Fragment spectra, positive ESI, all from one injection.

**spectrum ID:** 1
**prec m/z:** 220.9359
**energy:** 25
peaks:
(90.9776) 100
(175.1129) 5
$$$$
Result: Not annotated. Elutes at 13.7 min.

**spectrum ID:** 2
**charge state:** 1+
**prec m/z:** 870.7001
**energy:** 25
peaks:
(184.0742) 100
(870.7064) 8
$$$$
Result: Fragments are those of a phosphatidylcholine. Mass fits PC 42:2, C50H96NO8P, as [M+H]+. Elutes at 13.7 min.
Annotated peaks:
870.7064 C50H97NO8P+ (precursor)
184.0742 C5H15NO4P+

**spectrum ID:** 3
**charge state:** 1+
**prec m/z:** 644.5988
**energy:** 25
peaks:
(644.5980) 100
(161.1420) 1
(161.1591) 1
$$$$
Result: Lipid Cer 40:1;O2 (C40H79NO3, [M+Na]+); chains and positions are not fixed. This ion alone may not settle the call. Elutes at 13.8 min.

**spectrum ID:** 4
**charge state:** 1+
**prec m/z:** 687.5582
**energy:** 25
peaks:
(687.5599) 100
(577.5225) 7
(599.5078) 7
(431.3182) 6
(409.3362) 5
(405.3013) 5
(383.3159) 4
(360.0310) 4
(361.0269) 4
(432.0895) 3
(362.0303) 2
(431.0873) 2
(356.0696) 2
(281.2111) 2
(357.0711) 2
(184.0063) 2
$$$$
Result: C41H76NaO6+; most likely C41H76O6 as [M+Na]+. No structure assigned. Likely class: Glycerolipids. Elutes at 14.1 min.
Annotated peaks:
687.5599 C41H76NaO6+ (precursor)
431.3182 C25H44NaO4+
409.3362 C25H45O4+
405.3013 C23H42NaO4+
383.3159 C21H44NaO4+
281.2111 C15H30NaO3+

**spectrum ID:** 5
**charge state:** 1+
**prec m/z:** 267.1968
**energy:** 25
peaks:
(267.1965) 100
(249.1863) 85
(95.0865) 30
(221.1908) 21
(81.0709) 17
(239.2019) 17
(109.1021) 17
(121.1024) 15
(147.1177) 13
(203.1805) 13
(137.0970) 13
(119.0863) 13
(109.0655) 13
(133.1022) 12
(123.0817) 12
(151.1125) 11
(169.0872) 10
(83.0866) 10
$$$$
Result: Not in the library, but it fragments like 1-methyl-4-(6-methylhept-5-en-2-yl)-2,3-dioxabicyclo[2.2.2]oct-5-ene (CC(C)=CCCC(C)C12C=CC(C)(CC1)OO2) offset by +30.0106 = +CH2O. Formula C16H26O3, [M+H]+. The scaffold is a hypothesis. Elutes at 14.9 min.
Annotated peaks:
267.1965 C16H27O3+ (precursor)
249.1863 C16H25O2+
203.1805 C15H23+
151.1125 C10H15O+
147.1177 C11H15+
137.0970 C9H13O+
133.1022 C10H13+
123.0817 C8H11O+
121.1024 C9H13+
119.0863 C9H11+
109.1021 C8H13+
109.0655 C7H9O+
95.0865 C7H11+
83.0866 C6H11+
81.0709 C6H9+

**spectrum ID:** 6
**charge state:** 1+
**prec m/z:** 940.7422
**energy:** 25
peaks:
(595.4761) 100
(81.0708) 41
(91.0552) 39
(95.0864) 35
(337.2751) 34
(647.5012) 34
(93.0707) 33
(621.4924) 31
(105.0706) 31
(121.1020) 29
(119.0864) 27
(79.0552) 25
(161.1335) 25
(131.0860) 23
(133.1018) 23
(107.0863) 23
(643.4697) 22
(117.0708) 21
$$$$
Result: C61H98NO6+; most likely C61H94O6 as [M+NH4]+. No structure assigned. Likely class: Glycerolipids. Elutes at 15.0 min.
Annotated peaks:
621.4924 C41H65O4+
595.4761 C39H63O4+
161.1335 C12H17+
133.1018 C10H13+
131.0860 C10H11+
121.1020 C9H13+
119.0864 C9H11+
117.0708 C9H9+
107.0863 C8H11+
105.0706 C8H9+
95.0864 C7H11+
93.0707 C7H9+
91.0552 C7H7+
81.0708 C6H9+
79.0552 C6H7+

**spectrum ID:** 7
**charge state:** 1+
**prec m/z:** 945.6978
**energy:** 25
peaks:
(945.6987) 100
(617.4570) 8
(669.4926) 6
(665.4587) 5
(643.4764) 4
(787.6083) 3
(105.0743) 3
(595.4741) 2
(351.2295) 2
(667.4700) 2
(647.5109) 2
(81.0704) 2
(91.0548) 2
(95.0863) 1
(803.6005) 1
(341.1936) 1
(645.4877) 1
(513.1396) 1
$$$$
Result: Tentative composition C61H94NaO6+. Elutes at 15.0 min.
Annotated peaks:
945.6987 C61H94NaO6+ (precursor)
803.6005 C53H80NaO4+
665.4587 C43H62NaO4+
647.5109 C43H67O4+
617.4570 C39H62NaO4+
595.4741 C37H64NaO4+
341.1936 C25H25O+
95.0863 C7H11+
91.0548 C7H7+
81.0704 C6H9+

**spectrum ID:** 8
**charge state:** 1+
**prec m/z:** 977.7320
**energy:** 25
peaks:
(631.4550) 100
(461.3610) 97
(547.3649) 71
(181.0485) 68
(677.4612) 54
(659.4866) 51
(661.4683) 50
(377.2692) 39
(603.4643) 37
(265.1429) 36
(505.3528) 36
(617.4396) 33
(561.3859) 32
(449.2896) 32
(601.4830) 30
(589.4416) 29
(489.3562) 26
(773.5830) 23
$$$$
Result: Unassigned. Elutes at 15.1 min.

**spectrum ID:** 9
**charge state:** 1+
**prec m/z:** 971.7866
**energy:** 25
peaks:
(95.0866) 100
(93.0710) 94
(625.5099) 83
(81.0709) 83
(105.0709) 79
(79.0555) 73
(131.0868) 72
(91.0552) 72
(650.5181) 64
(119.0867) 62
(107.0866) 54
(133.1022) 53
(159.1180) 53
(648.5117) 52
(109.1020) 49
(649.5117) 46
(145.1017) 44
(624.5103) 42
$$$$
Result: The ion is C62H103N2O6+. This ion alone may not settle the call. Elutes at 15.7 min.
Annotated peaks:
650.5181 C42H68NO4+
649.5117 C42H67NO4+•
648.5117 C38H68N2O6+•
625.5099 C40H67NO4+•
624.5103 C36H68N2O6+•
159.1180 C12H15+
145.1017 C11H13+
133.1022 C10H13+
131.0868 C10H11+
119.0867 C9H11+
109.1020 C8H13+
107.0866 C8H11+
105.0709 C8H9+
95.0866 C7H11+
93.0710 C7H9+
91.0552 C7H7+
81.0709 C6H9+
79.0555 C6H7+

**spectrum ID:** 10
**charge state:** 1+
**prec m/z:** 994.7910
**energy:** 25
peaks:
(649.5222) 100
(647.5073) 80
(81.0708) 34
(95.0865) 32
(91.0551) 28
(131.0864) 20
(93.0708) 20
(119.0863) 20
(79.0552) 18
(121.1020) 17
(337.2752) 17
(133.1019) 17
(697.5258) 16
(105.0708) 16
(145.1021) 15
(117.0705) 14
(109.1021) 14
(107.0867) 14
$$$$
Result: Tentative composition C65H104NO6+. Elutes at 15.9 min.
Annotated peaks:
697.5258 C47H69O4+
649.5222 C43H69O4+
647.5073 C43H67O4+
145.1021 C11H13+
133.1019 C10H13+
131.0864 C10H11+
121.1020 C9H13+
119.0863 C9H11+
117.0705 C9H9+
109.1021 C8H13+
107.0867 C8H11+
105.0708 C8H9+
95.0865 C7H11+
93.0708 C7H9+
91.0551 C7H7+
81.0708 C6H9+
79.0552 C6H7+

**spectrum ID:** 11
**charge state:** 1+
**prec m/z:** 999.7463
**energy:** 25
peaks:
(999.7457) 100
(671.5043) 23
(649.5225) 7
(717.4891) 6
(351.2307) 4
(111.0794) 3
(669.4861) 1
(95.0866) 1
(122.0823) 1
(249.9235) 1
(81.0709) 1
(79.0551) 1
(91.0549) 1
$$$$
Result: C65H100NaO6+; most likely C65H100O6 as [M+Na]+. No structure assigned. Elutes at 15.9 min.
Annotated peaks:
999.7457 C65H100NaO6+ (precursor)
717.4891 C47H66NaO4+
671.5043 C43H68NaO4+
111.0794 C5H12NaO+
95.0866 C7H11+
91.0549 C7H7+
81.0709 C6H9+
79.0551 C6H7+

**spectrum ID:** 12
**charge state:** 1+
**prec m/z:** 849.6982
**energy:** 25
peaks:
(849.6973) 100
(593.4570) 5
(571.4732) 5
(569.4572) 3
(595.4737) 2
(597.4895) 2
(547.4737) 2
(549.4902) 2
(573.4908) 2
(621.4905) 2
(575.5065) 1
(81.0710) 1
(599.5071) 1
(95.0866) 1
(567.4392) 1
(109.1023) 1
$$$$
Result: Tentative composition C53H94NaO6+. Elutes at 16.2 min.
Annotated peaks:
849.6973 C53H94NaO6+ (precursor)
621.4905 C39H66NaO4+
597.4895 C37H66NaO4+
595.4737 C37H64NaO4+
593.4570 C37H62NaO4+
571.4732 C35H64NaO4+
569.4572 C35H62NaO4+
549.4902 C33H66NaO4+
547.4737 C33H64NaO4+
109.1023 C8H13+
95.0866 C7H11+
81.0710 C6H9+

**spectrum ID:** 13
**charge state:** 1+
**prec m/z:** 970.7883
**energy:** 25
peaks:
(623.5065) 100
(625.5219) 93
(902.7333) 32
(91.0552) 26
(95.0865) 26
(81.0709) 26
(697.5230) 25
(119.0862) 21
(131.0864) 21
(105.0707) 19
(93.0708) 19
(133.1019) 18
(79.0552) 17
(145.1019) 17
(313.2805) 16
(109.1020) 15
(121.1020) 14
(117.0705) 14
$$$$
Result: The ion is C63H104NO6+. Likely class: Glycerolipids. Elutes at 16.2 min.
Annotated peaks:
902.7333 C58H96NO6+
697.5230 C47H69O4+
623.5065 C41H67O4+
145.1019 C11H13+
133.1019 C10H13+
131.0864 C10H11+
121.1020 C9H13+
119.0862 C9H11+
117.0705 C9H9+
109.1020 C8H13+
105.0707 C8H9+
95.0865 C7H11+
93.0708 C7H9+
91.0552 C7H7+
81.0709 C6H9+
79.0552 C6H7+

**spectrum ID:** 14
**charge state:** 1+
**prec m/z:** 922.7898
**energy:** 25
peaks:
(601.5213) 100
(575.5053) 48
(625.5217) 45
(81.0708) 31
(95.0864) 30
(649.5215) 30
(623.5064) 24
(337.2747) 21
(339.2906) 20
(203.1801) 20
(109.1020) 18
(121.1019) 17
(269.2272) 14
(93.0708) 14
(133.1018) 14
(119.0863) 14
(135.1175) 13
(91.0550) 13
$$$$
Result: [M+NH4]+ of TG 56:7, C59H100O6 (rule-based lipid annotation). Elutes at 16.4 min.
Annotated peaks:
623.5064 C41H67O4+
135.1175 C10H15+
133.1018 C10H13+
121.1019 C9H13+
119.0863 C9H11+
109.1020 C8H13+
95.0864 C7H11+
93.0708 C7H9+
91.0550 C7H7+
81.0708 C6H9+

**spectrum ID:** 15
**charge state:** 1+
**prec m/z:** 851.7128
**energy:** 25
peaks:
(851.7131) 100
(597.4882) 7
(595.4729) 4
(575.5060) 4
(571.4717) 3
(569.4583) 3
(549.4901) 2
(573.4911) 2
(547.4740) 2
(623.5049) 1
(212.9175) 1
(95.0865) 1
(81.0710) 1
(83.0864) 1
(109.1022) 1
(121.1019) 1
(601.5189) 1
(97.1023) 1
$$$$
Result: C53H96NaO6+; most likely C53H96O6 as [M+Na]+. No structure assigned. Elutes at 16.4 min.
Annotated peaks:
851.7131 C53H96NaO6+ (precursor)
623.5049 C39H68NaO4+
597.4882 C37H66NaO4+
595.4729 C37H64NaO4+
575.5060 C35H68NaO4+
569.4583 C35H62NaO4+
549.4901 C33H66NaO4+
547.4740 C33H64NaO4+
121.1019 C9H13+
109.1022 C8H13+
97.1023 C7H13+
95.0865 C7H11+
83.0864 C6H11+
81.0710 C6H9+

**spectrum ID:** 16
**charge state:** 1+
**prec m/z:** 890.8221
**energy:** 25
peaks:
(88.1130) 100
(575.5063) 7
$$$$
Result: The ion is C56H108NO6+. Likely class: Glycerolipids. Elutes at 16.4 min.
Annotated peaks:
575.5063 C37H67O4+

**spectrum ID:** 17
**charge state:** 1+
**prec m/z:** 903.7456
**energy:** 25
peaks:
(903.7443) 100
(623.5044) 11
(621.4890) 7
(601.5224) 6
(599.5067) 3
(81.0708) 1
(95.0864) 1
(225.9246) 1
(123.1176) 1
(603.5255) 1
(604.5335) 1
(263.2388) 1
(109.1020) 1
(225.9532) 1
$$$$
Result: C57H100NaO6+; most likely C57H100O6 as [M+Na]+. No structure assigned. Elutes at 16.5 min.
Annotated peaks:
903.7443 C57H100NaO6+ (precursor)
623.5044 C39H68NaO4+
621.4890 C39H66NaO4+
263.2388 C18H31O+
123.1176 C9H15+
109.1020 C8H13+
95.0864 C7H11+
81.0708 C6H9+

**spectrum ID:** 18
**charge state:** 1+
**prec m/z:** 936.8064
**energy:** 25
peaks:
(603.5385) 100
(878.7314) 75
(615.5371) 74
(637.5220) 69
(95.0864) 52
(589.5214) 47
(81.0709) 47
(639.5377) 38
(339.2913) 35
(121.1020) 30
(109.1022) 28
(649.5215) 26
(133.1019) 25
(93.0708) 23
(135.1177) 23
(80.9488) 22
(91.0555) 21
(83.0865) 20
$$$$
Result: The ion is C60H106NO6+. Likely class: Glycerolipids. Elutes at 16.6 min.
Annotated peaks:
878.7314 C56H96NO6+
603.5385 C39H71O4+
339.2913 C21H39O3+
135.1177 C10H15+
133.1019 C10H13+
121.1020 C9H13+
109.1022 C8H13+
95.0864 C7H11+
93.0708 C7H9+
91.0555 C7H7+
83.0865 C6H11+
81.0709 C6H9+

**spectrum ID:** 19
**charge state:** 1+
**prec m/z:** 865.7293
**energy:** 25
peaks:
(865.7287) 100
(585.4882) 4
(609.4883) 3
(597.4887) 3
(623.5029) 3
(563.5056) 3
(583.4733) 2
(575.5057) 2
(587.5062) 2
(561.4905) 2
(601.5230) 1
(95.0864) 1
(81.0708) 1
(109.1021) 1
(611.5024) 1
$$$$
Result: C54H98NaO6+; most likely C54H98O6 as [M+Na]+. No structure assigned. Elutes at 16.6 min.
Annotated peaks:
865.7287 C54H98NaO6+ (precursor)
609.4883 C38H66NaO4+
597.4887 C37H66NaO4+
585.4882 C36H66NaO4+
583.4733 C36H64NaO4+
575.5057 C35H68NaO4+
563.5056 C34H68NaO4+
109.1021 C8H13+
95.0864 C7H11+
81.0708 C6H9+

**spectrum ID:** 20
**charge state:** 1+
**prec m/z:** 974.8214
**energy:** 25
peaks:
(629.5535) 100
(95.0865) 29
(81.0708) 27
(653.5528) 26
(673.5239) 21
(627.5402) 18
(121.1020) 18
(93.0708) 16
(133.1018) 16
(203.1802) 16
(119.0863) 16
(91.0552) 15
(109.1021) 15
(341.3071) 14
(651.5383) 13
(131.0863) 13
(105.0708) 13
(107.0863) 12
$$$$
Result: Tentative composition C63H108NO6+. Elutes at 16.6 min.
Annotated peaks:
673.5239 C45H69O4+
651.5383 C43H71O4+
629.5535 C41H73O4+
627.5402 C41H71O4+
341.3071 C21H41O3+
203.1802 C15H23+
133.1018 C10H13+
131.0863 C10H11+
121.1020 C9H13+
119.0863 C9H11+
109.1021 C8H13+
107.0863 C8H11+
105.0708 C8H9+
95.0865 C7H11+
93.0708 C7H9+
91.0552 C7H7+
81.0708 C6H9+

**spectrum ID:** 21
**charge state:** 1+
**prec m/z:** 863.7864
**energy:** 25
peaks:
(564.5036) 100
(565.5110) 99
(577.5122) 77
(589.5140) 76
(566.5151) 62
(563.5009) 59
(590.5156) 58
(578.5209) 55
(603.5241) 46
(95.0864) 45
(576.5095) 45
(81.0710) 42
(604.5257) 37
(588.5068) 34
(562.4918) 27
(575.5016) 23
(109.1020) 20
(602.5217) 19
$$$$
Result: The ion is C53H103N2O6+. This ion alone may not settle the call. Elutes at 16.7 min.
Annotated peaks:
578.5209 C36H68NO4+
577.5122 C36H67NO4+•
564.5036 C35H66NO4+
109.1020 C8H13+
95.0864 C7H11+
81.0710 C6H9+

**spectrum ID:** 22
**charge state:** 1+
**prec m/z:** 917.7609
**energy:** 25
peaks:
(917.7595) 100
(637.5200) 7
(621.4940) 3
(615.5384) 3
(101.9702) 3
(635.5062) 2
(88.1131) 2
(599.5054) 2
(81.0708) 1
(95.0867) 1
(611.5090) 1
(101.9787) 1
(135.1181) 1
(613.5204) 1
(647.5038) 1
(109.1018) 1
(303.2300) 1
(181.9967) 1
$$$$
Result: Tentative composition C58H102NaO6+. Elutes at 16.7 min.
Annotated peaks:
917.7595 C58H102NaO6+ (precursor)
637.5200 C40H70NaO4+
635.5062 C40H68NaO4+
621.4940 C41H65O4+
613.5204 C38H70NaO4+
611.5090 C40H67O4+
599.5054 C37H68NaO4+
135.1181 C10H15+
109.1018 C8H13+
95.0867 C7H11+
81.0708 C6H9+

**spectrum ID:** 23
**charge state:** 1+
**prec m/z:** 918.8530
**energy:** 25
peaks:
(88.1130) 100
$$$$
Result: The ion is C58H112NO6+. Elutes at 16.8 min.

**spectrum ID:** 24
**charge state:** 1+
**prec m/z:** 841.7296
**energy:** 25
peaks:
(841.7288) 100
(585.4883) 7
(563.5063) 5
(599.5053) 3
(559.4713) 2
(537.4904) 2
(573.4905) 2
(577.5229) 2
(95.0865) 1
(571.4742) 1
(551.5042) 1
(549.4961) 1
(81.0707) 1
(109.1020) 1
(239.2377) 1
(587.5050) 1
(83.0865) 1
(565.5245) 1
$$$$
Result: C52H98NaO6+; most likely C52H98O6 as [M+Na]+. No structure assigned. Elutes at 17.0 min.
Annotated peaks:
841.7288 C52H98NaO6+ (precursor)
599.5053 C37H68NaO4+
587.5050 C36H68NaO4+
585.4883 C36H66NaO4+
571.4742 C35H64NaO4+
565.5245 C36H69O4+
551.5042 C33H68NaO4+
109.1020 C8H13+
95.0865 C7H11+
83.0865 C6H11+
81.0707 C6H9+

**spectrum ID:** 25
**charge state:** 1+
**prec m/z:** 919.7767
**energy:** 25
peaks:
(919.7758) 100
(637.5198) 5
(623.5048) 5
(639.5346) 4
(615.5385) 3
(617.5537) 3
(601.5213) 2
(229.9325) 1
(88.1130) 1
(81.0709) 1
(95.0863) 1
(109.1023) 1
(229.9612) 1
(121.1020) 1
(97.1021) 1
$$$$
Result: Tentative composition C58H104NaO6+. Elutes at 17.0 min.
Annotated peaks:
919.7758 C58H104NaO6+ (precursor)
637.5198 C40H70NaO4+
623.5048 C39H68NaO4+
601.5213 C37H70NaO4+
121.1020 C9H13+
109.1023 C8H13+
97.1021 C7H13+
95.0863 C7H11+
81.0709 C6H9+

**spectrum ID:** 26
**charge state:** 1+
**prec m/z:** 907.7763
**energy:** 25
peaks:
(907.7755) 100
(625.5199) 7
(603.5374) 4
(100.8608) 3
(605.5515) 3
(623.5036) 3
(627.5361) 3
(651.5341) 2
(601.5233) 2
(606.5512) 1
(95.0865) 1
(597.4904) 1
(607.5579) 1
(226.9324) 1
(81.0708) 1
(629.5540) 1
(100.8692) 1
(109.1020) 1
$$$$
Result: Tentative composition C57H104NaO6+. Elutes at 17.1 min.
Annotated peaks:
907.7755 C57H104NaO6+ (precursor)
627.5361 C39H72NaO4+
625.5199 C39H70NaO4+
605.5515 C37H74NaO4+
603.5374 C37H72NaO4+
597.4904 C37H66NaO4+
109.1020 C8H13+
95.0865 C7H11+
81.0708 C6H9+

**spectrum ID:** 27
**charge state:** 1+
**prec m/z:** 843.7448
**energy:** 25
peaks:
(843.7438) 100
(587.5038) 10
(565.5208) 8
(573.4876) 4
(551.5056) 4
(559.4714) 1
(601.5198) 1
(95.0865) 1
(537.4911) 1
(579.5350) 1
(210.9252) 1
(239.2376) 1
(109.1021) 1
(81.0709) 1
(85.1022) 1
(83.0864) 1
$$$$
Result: C52H100NaO6+; most likely C52H100O6 as [M+Na]+. No structure assigned. Elutes at 17.2 min.
Annotated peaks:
843.7438 C52H100NaO6+ (precursor)
601.5198 C37H70NaO4+
587.5038 C36H68NaO4+
579.5350 C35H72NaO4+
565.5208 C34H70NaO4+
551.5056 C33H68NaO4+
109.1021 C8H13+
95.0865 C7H11+
85.1022 C6H13+
83.0864 C6H11+
81.0709 C6H9+

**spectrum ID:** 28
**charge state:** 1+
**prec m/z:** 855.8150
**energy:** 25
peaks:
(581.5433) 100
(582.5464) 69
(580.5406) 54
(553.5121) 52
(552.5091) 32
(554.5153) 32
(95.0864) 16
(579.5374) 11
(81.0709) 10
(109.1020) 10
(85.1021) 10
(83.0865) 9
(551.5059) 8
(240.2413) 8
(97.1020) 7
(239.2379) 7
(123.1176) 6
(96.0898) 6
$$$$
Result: The ion is C52H107N2O6+. This ion alone may not settle the call. Elutes at 17.3 min.
Annotated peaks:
123.1176 C9H15+
109.1020 C8H13+
97.1020 C7H13+
95.0864 C7H11+
85.1021 C6H13+
83.0865 C6H11+
81.0709 C6H9+

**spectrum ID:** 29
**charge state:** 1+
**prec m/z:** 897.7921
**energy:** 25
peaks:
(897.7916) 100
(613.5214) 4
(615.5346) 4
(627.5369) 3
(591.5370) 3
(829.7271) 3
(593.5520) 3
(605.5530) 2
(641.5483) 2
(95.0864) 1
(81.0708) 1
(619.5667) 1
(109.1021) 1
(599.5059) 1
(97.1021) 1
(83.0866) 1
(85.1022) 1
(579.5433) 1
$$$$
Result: C56H106NaO6+; most likely C56H106O6 as [M+Na]+. No structure assigned. Elutes at 17.5 min.
Annotated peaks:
897.7916 C56H106NaO6+ (precursor)
627.5369 C39H72NaO4+
619.5667 C38H76NaO4+
613.5214 C38H70NaO4+
605.5530 C37H74NaO4+
599.5059 C37H68NaO4+
593.5520 C36H74NaO4+
591.5370 C36H72NaO4+
109.1021 C8H13+
97.1021 C7H13+
95.0864 C7H11+
85.1022 C6H13+
83.0866 C6H11+
81.0708 C6H9+

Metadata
Species: Mus musculus
Mass spectrometer: Thermo Q Exactive Plus Orbitrap
Method: positive mode, reversed phase C18
Time: 16 weeks
Material: liver
Genotype: LBP overexpression knock-in (LBP KI/KI)
Treatment: normal diet
Sample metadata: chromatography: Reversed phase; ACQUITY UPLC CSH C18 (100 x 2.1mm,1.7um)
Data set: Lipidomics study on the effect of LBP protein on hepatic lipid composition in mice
